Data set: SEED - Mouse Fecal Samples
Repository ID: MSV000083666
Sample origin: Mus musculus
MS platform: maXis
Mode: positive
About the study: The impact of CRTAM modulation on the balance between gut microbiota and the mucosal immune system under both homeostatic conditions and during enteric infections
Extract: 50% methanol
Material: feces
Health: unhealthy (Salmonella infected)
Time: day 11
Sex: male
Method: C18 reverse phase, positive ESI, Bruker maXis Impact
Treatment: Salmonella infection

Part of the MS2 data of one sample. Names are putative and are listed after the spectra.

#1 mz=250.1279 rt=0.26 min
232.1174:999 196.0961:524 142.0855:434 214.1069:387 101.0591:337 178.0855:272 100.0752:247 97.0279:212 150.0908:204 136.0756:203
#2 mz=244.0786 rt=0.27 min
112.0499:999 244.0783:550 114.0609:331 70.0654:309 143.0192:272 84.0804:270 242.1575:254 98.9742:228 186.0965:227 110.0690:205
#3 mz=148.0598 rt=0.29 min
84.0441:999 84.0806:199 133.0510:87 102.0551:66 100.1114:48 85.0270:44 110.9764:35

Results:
1 (250.1279): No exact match. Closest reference: a known compound, CC(CO)NC(C=O)C(O)C(O)C(O)CO ([M+H]+ 238.1285), shifted by +12.0000 (+C). That gives C10H19NO6 ([M+H]+). The link is tentative.
Assigned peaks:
  97.0279 = C5H5O2+
  100.0752 = C5H10NO+
  136.0756 = C8H10NO+
  142.0855 = C7H12NO2+
  150.0908 = C9H12NO+
  178.0855 = C10H12NO2+ (H8O4 lost)
  196.0961 = C10H14NO3+ (3 H2O lost)
  214.1069 = C10H16NO4+ (2 H2O lost)
  232.1174 = C10H18NO5+ (H2O lost)
2 (244.0786): Ion C8H15NNaO6+, likely [M+Na]+ of C8H15NO6; structure open. Another ion of the same compound would help confirm this.
Assigned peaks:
  70.0654 = C4H8N+
  84.0804 = C5H10N+
  244.0783 = precursor
3 (148.0598): [M+H]+ of C5H9NO4: glutamic acid, NC(CCC(=O)O)C(=O)O. Likely class: Carboxylic acids and derivatives.
Assigned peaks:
  84.0441 = C4H6NO+ (CH2O2 + H2O lost)
  85.0270 = C4H5O2+ (CH5NO2 lost)
  102.0551 = C4H8NO2+ (CH2O2 lost)
Structure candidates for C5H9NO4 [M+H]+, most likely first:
  glutamic acid, NC(CCC(=O)O)C(=O)O (97%)
  none of these (3%)
